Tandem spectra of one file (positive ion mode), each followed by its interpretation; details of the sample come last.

{"spectrum": 1, "charge_state": "1+", "pepmass": 265.0702, "mz": [68.9009,90.8691,107.0491,113.0232,123.0439,126.9714,127.0390,135.0437,147.0442,153.0549,155.0337,177.0910], "RelativeIntensity": [6,6,7,38,77,9,36,57,13,15,100,56], "ion": ["","","C7H7O+ loss of C6H6O5","C5H5O3+ loss of C8H8O3","C7H7O2+ loss of C6H6O4","","C6H7O3+ loss of C7H6O3","C8H7O2+ loss of C5H6O4","C9H7O2+ loss of C4H6O4","C8H9O3+ loss of C5H4O3","C7H7O4+ loss of C6H6O2","C11H13O2+ loss of C2O4"]}
Interpretation: Composition C13H13O6+; not identified further. Confidence 0.99. tR 349 s.

{"spectrum": 2, "charge_state": "1+", "pepmass": 101.0596, "mz": [53.0388,55.0545,56.9651,58.0653,59.0491,59.0604,60.0445,60.9576,61.0075,63.0035,70.0124,74.0599,74.0962,75.0257,79.0179,79.9966,83.0490,83.0853,101.0597], "RelativeIntensity": [7,100,58,8,29,6,7,5,14,9,27,23,25,5,7,8,63,35,43], "ion": ["C4H5+ loss of CH4O2","C4H7+ loss of CH2O2","","","C3H7O+ loss of C2H2O","","","","","","","","","","","","C5H7O+ loss of H2O","","C5H9O2+ precursor"]}
Interpretation: Composition C5H9O2+; not identified further. May be an in-source fragment. Confidence 1.00. tR 329 s.

{"spectrum": 3, "charge_state": "1+", "pepmass": 217.1064, "mz": [55.0543,69.0698,72.9369,79.0541,83.0490,89.0593,93.0697,95.0489,101.0594,111.0439,111.1166,112.0472,121.0646,123.0803,128.9504,129.0541,130.9791,139.0753,153.0908,155.0700,156.0731,167.0698,173.0806,174.0841,176.9839,185.0805,199.0966,217.1064], "RelativeIntensity": [3,12,3,12,25,5,14,6,11,58,6,2,39,14,7,2,3,15,9,100,7,8,98,3,3,10,11,65], "ion": ["","C5H9+ loss of C5H8O5","","C6H7+ loss of C4H10O5","C5H7O+ loss of C5H10O4","C4H9O2+ loss of C6H8O3","C7H9+ loss of C3H8O5","C6H7O+ loss of C4H10O4","C5H9O2+ loss of C5H8O3","C6H7O2+ loss of C4H10O3","C8H15+ loss of C2H2O5","","C8H9O+ loss of C2H8O4","C8H11O+ loss of C2H6O4","","","","C8H11O2+ loss of C2H6O3","C9H13O2+ loss of CH2O2 + H2O","C8H11O3+ loss of C2H6O2","","C9H11O3+ loss of CH6O2","C8H13O4+ loss of C2H4O","","","C9H13O4+ loss of CH4O","C10H15O4+ loss of H2O","C10H17O5+ precursor"]}
Interpretation: Composition C10H17O5+; not identified further. Confidence 0.93. tR 343 s.

{"spectrum": 4, "charge_state": "1+", "pepmass": 234.1331, "mz": [72.9370,81.0102,83.0489,100.1121,101.0602,108.8682,111.0436,113.9634,121.0650,155.0698,163.0045,167.0714,172.8380,173.0805,174.0835,189.0203,199.0977,207.0316,217.1065,218.1110], "RelativeIntensity": [4,2,4,5,4,2,21,32,4,42,3,2,2,57,3,17,10,4,100,5], "ion": ["","","C5H7O+ loss of C5H13NO4","","C5H9O2+ loss of C5H11NO3","","C6H7O2+ loss of C4H13NO3","","","C8H11O3+ loss of C2H9NO2","","","","C8H13O4+ loss of C2H7NO","","","","","C10H17O5+ loss of NH3",""]}
Interpretation: Composition C10H20NO5+; not identified further. Confidence 1.00. tR 353 s.

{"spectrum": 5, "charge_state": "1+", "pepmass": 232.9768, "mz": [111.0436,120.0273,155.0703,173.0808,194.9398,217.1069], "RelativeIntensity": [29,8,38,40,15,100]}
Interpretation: No confident match or formula. tR 341 s.

{"spectrum": 6, "charge_state": "1+", "pepmass": 195.1013, "mz": [75.0438,81.0334,83.9297,84.9373,85.9452,89.0595,109.0283,109.9586,113.9403,113.9637,120.0573,121.0648,125.9640,126.9719,130.9790,131.9507,132.9948,135.0440,135.0800,137.0228,154.9667,158.9736,161.0959,163.0392,163.0751,167.0698,175.0033,177.0908], "RelativeIntensity": [6,42,22,6,7,33,6,22,25,13,5,6,18,13,13,16,8,20,6,7,15,8,6,7,100,6,9,35], "ion": ["C3H7O2+ loss of C8H8O","C5H5O+ loss of C6H10O2","","","","","C6H5O2+ loss of C5H10O","","","","","C8H9O+ loss of C3H6O2","","","","","","C8H7O2+ loss of C3H8O","C9H11O+ loss of C2H4O2","C7H5O3+ loss of C4H10","","","","","C10H11O2+ loss of CH4O","C9H11O3+ loss of C2H4","","C11H13O2+ loss of H2O"]}
Interpretation: Likely formula C11H14O3 ([M+H]+, ion C11H15O3+). Confidence 0.90. tR 331 s.

{"spectrum": 7, "charge_state": "1+", "pepmass": 181.0856, "mz": [77.0382,79.0539,82.0457,91.0541,93.0698,95.9729,96.9715,98.9608,103.0543,103.9943,111.9679,116.9712,117.0217,119.0486,120.0565,121.0646,125.0595,128.0305,135.0806,137.0355,137.0593,138.0672,139.9629,145.9294,148.0517,149.0597,166.0621,181.0857], "RelativeIntensity": [3,1,1,11,21,1,1,1,7,1,3,1,1,1,1,32,1,1,1,1,1,5,1,1,2,9,19,100], "ion": ["C6H5+ loss of C4H8O3","","","C7H7+ loss of C3H6O3","C7H9+ loss of C3H4O3","","","","C8H7+ loss of C2H6O3","","","","","","","C8H9O+ loss of C2H4O2","","","","","","C8H10O2+•","","","","C9H9O2+ loss of CH4O","C9H10O3+•","C10H13O3+ precursor"]}
Interpretation: Composition C10H13O3+; not identified further. Confidence 1.00. tR 361 s.

{"spectrum": 8, "charge_state": "1+", "pepmass": 249.1846, "mz": [79.0538,118.0775,133.0645,133.1011,150.0672,160.1246,161.0958,162.0994,176.1198], "RelativeIntensity": [2,16,5,3,12,8,100,7,5], "ion": ["","C9H10+•","C9H9O+ loss of C7H16O","","C9H10O2+•","","C11H13O+ loss of C5H12O","",""]}
Interpretation: Composition C16H25O2+; not identified further. May be an in-source fragment. Confidence 0.98. tR 339 s.

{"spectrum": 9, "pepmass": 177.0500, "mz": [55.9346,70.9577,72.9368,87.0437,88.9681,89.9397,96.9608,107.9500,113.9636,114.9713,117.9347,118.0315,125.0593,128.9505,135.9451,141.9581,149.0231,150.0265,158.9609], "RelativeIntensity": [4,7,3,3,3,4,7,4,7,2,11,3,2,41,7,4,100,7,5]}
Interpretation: No confident match or formula. tR 368 s.

{"spectrum": 10, "charge_state": "1+", "pepmass": 297.0599, "mz": [123.0075,123.0439,124.0472,135.8398,136.0638,141.0180,147.0440,149.0241,183.9276,205.0501,209.9616,215.0351,233.0443,234.0474,271.8001], "RelativeIntensity": [13,100,5,3,4,8,13,4,3,16,4,4,27,4,3], "ion": ["","C7H7O2+ loss of C6H6O6","","","","C6H5O4+ loss of C7H8O4","C9H7O2+ loss of C4H6O6","","","C11H9O4+ loss of C2H4O4","","","C12H9O5+ loss of CH2O2 + H2O","",""]}
Interpretation: Composition C13H13O8+; not identified further. Confidence 0.97. tR 344 s.

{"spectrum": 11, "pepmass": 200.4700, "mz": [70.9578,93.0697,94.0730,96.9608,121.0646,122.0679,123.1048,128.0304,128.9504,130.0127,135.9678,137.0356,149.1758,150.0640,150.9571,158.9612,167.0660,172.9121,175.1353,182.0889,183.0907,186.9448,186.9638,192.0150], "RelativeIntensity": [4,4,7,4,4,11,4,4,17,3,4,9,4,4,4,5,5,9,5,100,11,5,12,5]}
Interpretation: No confident match or formula. tR 362 s.

{"spectrum": 12, "charge_state": "1+", "pepmass": 234.1334, "mz": [57.0399,111.0436,113.9636,115.1555,121.0649,139.0747,155.0703,164.0949,170.8863,173.0807,185.0815,189.0213,189.1564,196.8944,208.0865,211.0264,214.0293,217.1068,220.2488], "RelativeIntensity": [3,10,34,5,7,7,42,5,8,48,6,10,6,10,9,16,17,100,11], "ion": ["","C6H7O2+ loss of C4H13NO3","","","C8H9O+ loss of C2H11NO4","C8H11O2+ loss of C2H9NO3","C8H11O3+ loss of C2H9NO2","","","C8H13O4+ loss of C2H7NO","C9H13O4+ loss of CH7NO","","","","","","","C10H17O5+ loss of NH3",""]}
Interpretation: Composition C10H20NO5+; not identified further. Confidence 1.00. tR 343 s.

{"spectrum": 13, "charge_state": "1+", "pepmass": 195.1014, "mz": [75.0437,81.0334,83.9296,84.9375,85.9451,89.0597,91.0540,107.0487,107.0855,109.0284,109.9583,113.9402,113.9635,121.0646,125.9639,126.9714,130.9789,131.9504,132.9942,133.0859,135.0439,153.9482,154.9666,158.9739,163.0385,163.0750,177.0908,195.1014], "RelativeIntensity": [4,42,17,7,13,29,5,5,6,8,20,27,20,6,23,7,7,16,6,5,22,6,17,8,16,100,43,7], "ion": ["C3H7O2+ loss of C8H8O","C5H5O+ loss of C6H10O2","","","","","C7H7+ loss of C4H8O3","C7H7O+ loss of C4H8O2","C8H11+ loss of C3H4O3","C6H5O2+ loss of C5H10O","","","","C8H9O+ loss of C3H6O2","","","","","","","C8H7O2+ loss of C3H8O","","","","","C10H11O2+ loss of CH4O","C11H13O2+ loss of H2O","C11H15O3+ precursor"]}
Interpretation: Likely formula C11H14O3 ([M+H]+, ion C11H15O3+). Confidence 0.91. tR 363 s.

{"spectrum": 14, "charge_state": "1+", "pepmass": 323.0753, "mz": [123.0439,127.0385,139.0387,151.0393,155.0352,240.0317,242.0764,283.0489,294.0321], "RelativeIntensity": [25,8,100,25,7,7,6,22,6], "ion": ["C7H7O2+","C6H7O3+ loss of C9H8O5","C7H7O3+ loss of C8H8O5","C8H7O3+ loss of C7H8O5","","","","",""]}
Interpretation: Likely formula C15H14O8 ([M+H]+, ion C15H15O8+). Confidence 0.93. tR 364 s.
Structure candidates for C15H14O8 [M+H]+, most likely first: 36% Leucodelphinidin, Oc1cc(O)c2c(c1)OC(c1cc(O)c(O)c(O)c1)C(O)C2O; 8% Oc1cc(O)c(C2Oc3cc(O)cc(O)c3C(O)C2O)c(O)c1; 6% O=C(c1cc(O)c(O)c(O)c1)C(O)Cc1c(O)cc(O)cc1O; 50% not listed

{"spectrum": 15, "charge_state": "1+", "pepmass": 265.0706, "mz": [97.9965,113.0232,123.0437,127.0386,135.0435,147.0437,153.0539,155.0334,156.0334,177.0911,191.0704,193.1011,265.0695], "RelativeIntensity": [5,44,56,38,56,11,8,100,5,33,7,5,8], "ion": ["","C5H5O3+ loss of C8H8O3","C7H7O2+ loss of C6H6O4","C6H7O3+ loss of C7H6O3","C8H7O2+ loss of C5H6O4","C9H7O2+ loss of C4H6O4","C8H9O3+ loss of C5H4O3","C7H7O4+ loss of C6H6O2","","C11H13O2+ loss of C2O4","C11H11O3+ loss of C2H2O3","","C13H13O6+ precursor"]}
Interpretation: Likely formula C13H12O6 ([M+H]+, ion C13H13O6+). Confidence 0.93. tR 370 s.

{"spectrum": 16, "charge_state": "1+", "pepmass": 199.0963, "mz": [91.0541,93.0698,103.0542,121.0647,128.9506,138.0674,149.0597,166.0623,167.0701,181.0857,182.0892], "RelativeIntensity": [6,14,3,20,3,3,6,10,2,100,6], "ion": ["C7H7+ loss of C3H8O4","C7H9+ loss of C3H6O4","","C8H9O+ loss of C2H6O3","","","C9H9O2+ loss of CH6O2","C9H10O3+•","","C10H13O3+ loss of H2O",""]}
Interpretation: Likely formula C10H14O4 ([M+H]+, ion C10H15O4+). Confidence 0.99. tR 357 s.

{"spectrum": 17, "charge_state": "1+", "pepmass": 195.1014, "mz": [58.0653,72.9369,81.0334,83.9295,84.9373,85.9452,89.0597,107.0492,109.0279,109.9584,113.9404,113.9637,119.0854,121.0650,125.9638,126.9720,131.9508,132.9944,135.0439,140.9509,154.9665,163.0386,163.0752,164.0788,167.0700,176.9829,177.0543,177.0908], "RelativeIntensity": [5,7,49,20,8,15,39,9,13,28,46,38,5,6,21,15,24,5,26,6,22,17,100,5,18,6,5,43], "ion": ["","","C5H5O+ loss of C6H10O2","","","","","C7H7O+ loss of C4H8O2","C6H5O2+ loss of C5H10O","","","","C9H11+ loss of C2H4O3","C8H9O+ loss of C3H6O2","","","","","C8H7O2+ loss of C3H8O","","","","C10H11O2+ loss of CH4O","","C9H11O3+ loss of C2H4","","","C11H13O2+ loss of H2O"]}
Interpretation: Likely formula C11H14O3 ([M+H]+, ion C11H15O3+). Confidence 0.91. tR 341 s.

{"spectrum": 18, "charge_state": "1+", "pepmass": 234.1335, "mz": [69.0697,72.9370,83.0489,100.1118,101.0596,102.9470,111.0439,113.9634,114.9834,144.9938,146.9438,155.0700,163.0051,173.0806,179.1062,187.0908,189.0202,199.0965,207.0314,217.1066,218.1100], "RelativeIntensity": [3,4,4,8,4,2,24,35,2,2,3,42,4,56,3,2,16,9,4,100,9], "ion": ["","","C5H7O+ loss of C5H13NO4","","C5H9O2+ loss of C5H11NO3","","C6H7O2+ loss of C4H13NO3","","","","","C8H11O3+ loss of C2H9NO2","","C8H13O4+ loss of C2H7NO","","","","C10H15O4+ loss of H2O + NH3","","C10H17O5+ loss of NH3",""]}
Interpretation: Composition C10H20NO5+; not identified further. Confidence 1.00. tR 365 s.

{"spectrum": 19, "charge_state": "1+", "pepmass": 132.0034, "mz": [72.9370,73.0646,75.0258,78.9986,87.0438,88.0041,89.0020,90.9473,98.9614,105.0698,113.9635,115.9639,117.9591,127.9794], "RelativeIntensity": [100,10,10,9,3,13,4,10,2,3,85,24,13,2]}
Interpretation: Unknown. tR 352 s.

{"spectrum": 20, "charge_state": "1+", "pepmass": 135.1013, "mz": [55.0544,73.0647,74.0678,75.0262,89.0597,107.0489,118.0318], "RelativeIntensity": [3,100,5,3,19,5,4], "ion": ["","C4H9O+ loss of C2H6O2","","","C4H9O2+ loss of C2H6O","",""]}
Interpretation: Composition C6H15O3+; not identified further. Likely class: Organooxygen compounds. Confidence 1.00. tR 353 s.

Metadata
Organisms in the study include: Bacteria, Fungi
Mass spectrometer: Q Exactive Plus
Method: reverse phase LC-MS/MS, Q Exactive Plus
Extract: 50% methanol soak
Material: wood shavings extract
Project: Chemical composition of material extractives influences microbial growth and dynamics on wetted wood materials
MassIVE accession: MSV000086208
